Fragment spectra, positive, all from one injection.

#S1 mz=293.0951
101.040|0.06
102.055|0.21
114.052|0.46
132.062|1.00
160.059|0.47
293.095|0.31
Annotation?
C10H16N2O8, seen as [M+H]+. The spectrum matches EDTA, O=C(O)CN(CCN(CC(=O)O)CC(=O)O)CC(=O)O (MSI level 2). Stereochemistry is not determined. It comes off at 291 s.
Assigned peaks: 102.055 C4H8NO2+ loss of C6H9NO6 | 160.059 C6H10NO4+ loss of C4H7NO4 | 293.095 C10H17N2O8+ precursor

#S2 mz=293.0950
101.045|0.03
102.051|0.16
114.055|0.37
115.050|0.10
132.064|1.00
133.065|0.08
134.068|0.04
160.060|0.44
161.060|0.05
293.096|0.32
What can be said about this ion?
[M+H]+ of C10H16N2O8: EDTA, O=C(O)CN(CCN(CC(=O)O)CC(=O)O)CC(=O)O. Class: Carboxylic acids and derivatives. Estimated probability 0.94. It comes off at 292 s.
Assigned peaks: 114.055 C5H8NO2+ loss of C5H9NO6 | 115.050 C4H7N2O2+ loss of C6H10O6 | 132.064 C5H10NO3+ loss of C5H7NO5 | 160.060 C6H10NO4+ loss of C4H7NO4 | 293.096 C10H17N2O8+ precursor
Chance of each structure for C10H16N2O8 [M+H]+: EDTA, O=C(O)CN(CCN(CC(=O)O)CC(=O)O)CC(=O)O, p=94% | something else, p=6%

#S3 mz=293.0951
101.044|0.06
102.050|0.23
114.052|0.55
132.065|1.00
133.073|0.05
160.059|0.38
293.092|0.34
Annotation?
[M+H]+ of C10H16N2O8: EDTA, O=C(O)CN(CCN(CC(=O)O)CC(=O)O)CC(=O)O. Estimated probability 0.95. It comes off at 295 s.
Assigned peaks: 132.065 C5H10NO3+ loss of C5H7NO5 | 160.059 C6H10NO4+ loss of C4H7NO4
Chance of each structure for C10H16N2O8 [M+H]+: EDTA, O=C(O)CN(CCN(CC(=O)O)CC(=O)O)CC(=O)O, p=95% | something else, p=5%

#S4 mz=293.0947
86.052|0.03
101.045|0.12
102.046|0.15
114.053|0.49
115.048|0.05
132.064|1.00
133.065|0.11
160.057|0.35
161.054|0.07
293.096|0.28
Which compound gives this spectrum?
[M+H]+ of C10H16N2O8: EDTA, O=C(O)CN(CCN(CC(=O)O)CC(=O)O)CC(=O)O. Estimated probability 0.92. It comes off at 303 s.
Assigned peaks: 102.046 C8H6+• | 114.053 C5H8NO2+ loss of C5H9NO6 | 132.064 C5H10NO3+ loss of C5H7NO5 | 161.054 C5H9N2O4+ loss of C5H8O4 | 293.096 C10H17N2O8+ precursor
Chance of each structure for C10H16N2O8 [M+H]+: EDTA, O=C(O)CN(CCN(CC(=O)O)CC(=O)O)CC(=O)O, p=92% | something else, p=8%

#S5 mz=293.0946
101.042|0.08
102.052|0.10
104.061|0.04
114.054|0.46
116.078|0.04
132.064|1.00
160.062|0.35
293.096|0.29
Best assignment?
[M+H]+ of C10H16N2O8: EDTA, O=C(O)CN(CCN(CC(=O)O)CC(=O)O)CC(=O)O. Estimated probability 0.94. It comes off at 309 s.
Assigned peaks: 114.054 C5H8NO2+ loss of C5H9NO6 | 132.064 C5H10NO3+ loss of C5H7NO5 | 160.062 C9H8N2O+• | 293.096 C10H17N2O8+ precursor
Chance of each structure for C10H16N2O8 [M+H]+: EDTA, O=C(O)CN(CCN(CC(=O)O)CC(=O)O)CC(=O)O, p=94% | something else, p=6%

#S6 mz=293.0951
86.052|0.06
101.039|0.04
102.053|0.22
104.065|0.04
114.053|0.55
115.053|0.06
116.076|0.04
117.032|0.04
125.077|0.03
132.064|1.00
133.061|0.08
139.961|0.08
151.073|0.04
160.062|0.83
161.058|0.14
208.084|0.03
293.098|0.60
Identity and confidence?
[M+H]+ of C10H16N2O8: EDTA, O=C(O)CN(CCN(CC(=O)O)CC(=O)O)CC(=O)O. Estimated probability 0.93. It comes off at 311 s.
Assigned peaks: 115.053 C9H7+ loss of CH10N2O8 | 132.064 C5H10NO3+ loss of C5H7NO5 | 160.062 C9H8N2O+• | 293.098 C10H17N2O8+ precursor
Chance of each structure for C10H16N2O8 [M+H]+: EDTA, O=C(O)CN(CCN(CC(=O)O)CC(=O)O)CC(=O)O, p=93% | something else, p=7%

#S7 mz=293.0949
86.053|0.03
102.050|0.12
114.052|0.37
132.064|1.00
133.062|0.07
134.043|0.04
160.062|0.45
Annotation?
[M+H]+ of C10H16N2O8: EDTA, O=C(O)CN(CCN(CC(=O)O)CC(=O)O)CC(=O)O. Estimated probability 0.94. It comes off at 320 s.
Assigned peaks: 132.064 C5H10NO3+ loss of C5H7NO5 | 134.043 C4H8NO4+ loss of C6H9NO4 | 160.062 C9H8N2O+•
Chance of each structure for C10H16N2O8 [M+H]+: EDTA, O=C(O)CN(CCN(CC(=O)O)CC(=O)O)CC(=O)O, p=94% | something else, p=6%

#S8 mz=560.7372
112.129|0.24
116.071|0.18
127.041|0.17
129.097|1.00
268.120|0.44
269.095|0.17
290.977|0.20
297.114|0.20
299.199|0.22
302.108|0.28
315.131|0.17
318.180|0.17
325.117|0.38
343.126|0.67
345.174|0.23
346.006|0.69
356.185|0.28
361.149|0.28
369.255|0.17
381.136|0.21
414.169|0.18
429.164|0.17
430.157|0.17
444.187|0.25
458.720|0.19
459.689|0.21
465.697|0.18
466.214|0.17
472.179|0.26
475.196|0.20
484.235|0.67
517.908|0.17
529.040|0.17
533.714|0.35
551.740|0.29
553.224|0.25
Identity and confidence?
Unassigned. It comes off at 323 s.

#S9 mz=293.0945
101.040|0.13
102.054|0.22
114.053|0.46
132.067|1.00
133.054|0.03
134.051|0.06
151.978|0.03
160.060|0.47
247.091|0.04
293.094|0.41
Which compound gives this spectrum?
[M+H]+ of C10H16N2O8: EDTA, O=C(O)CN(CCN(CC(=O)O)CC(=O)O)CC(=O)O. Class: Carboxylic acids and derivatives. Estimated probability 0.94. It comes off at 324 s.
Assigned peaks: 102.054 C4H8NO2+ loss of C6H9NO6 | 132.067 C8H8N2+• | 160.060 C6H10NO4+ loss of C4H7NO4 | 293.094 C10H17N2O8+ precursor
Chance of each structure for C10H16N2O8 [M+H]+: EDTA, O=C(O)CN(CCN(CC(=O)O)CC(=O)O)CC(=O)O, p=94% | something else, p=6%

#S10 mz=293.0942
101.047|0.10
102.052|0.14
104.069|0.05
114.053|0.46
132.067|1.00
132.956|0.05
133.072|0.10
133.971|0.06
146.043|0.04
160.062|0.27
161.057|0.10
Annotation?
[M+H]+ of C10H16N2O8: EDTA, O=C(O)CN(CCN(CC(=O)O)CC(=O)O)CC(=O)O. Class: Carboxylic acids and derivatives. Estimated probability 0.94. It comes off at 357 s.
Assigned peaks: 132.067 C8H8N2+• | 133.971 C2NO6+ loss of C8H17NO2 | 160.062 C9H8N2O+•
Chance of each structure for C10H16N2O8 [M+H]+: EDTA, O=C(O)CN(CCN(CC(=O)O)CC(=O)O)CC(=O)O, p=94% | something else, p=6%

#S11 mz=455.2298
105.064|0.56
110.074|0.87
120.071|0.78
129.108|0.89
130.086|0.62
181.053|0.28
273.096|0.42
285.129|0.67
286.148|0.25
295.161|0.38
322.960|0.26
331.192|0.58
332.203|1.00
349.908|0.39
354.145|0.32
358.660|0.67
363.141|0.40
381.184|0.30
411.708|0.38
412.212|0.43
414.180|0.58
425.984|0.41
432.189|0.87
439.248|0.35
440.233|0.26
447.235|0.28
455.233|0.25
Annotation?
Not annotated. It comes off at 361 s.

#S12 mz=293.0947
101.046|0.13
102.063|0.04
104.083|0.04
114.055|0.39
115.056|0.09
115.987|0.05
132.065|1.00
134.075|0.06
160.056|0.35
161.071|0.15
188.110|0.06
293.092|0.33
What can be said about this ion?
[M+H]+ of C10H16N2O8: EDTA, O=C(O)CN(CCN(CC(=O)O)CC(=O)O)CC(=O)O. Estimated probability 0.91. It comes off at 391 s.
Assigned peaks: 114.055 C5H8NO2+ loss of C5H9NO6 | 132.065 C5H10NO3+ loss of C5H7NO5 | 161.071 C9H9N2O+ loss of CH8O7
Chance of each structure for C10H16N2O8 [M+H]+: EDTA, O=C(O)CN(CCN(CC(=O)O)CC(=O)O)CC(=O)O, p=91% | something else, p=9%

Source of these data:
Sample origin: Homo sapiens
MS platform: micrOTOF-Q II
Study: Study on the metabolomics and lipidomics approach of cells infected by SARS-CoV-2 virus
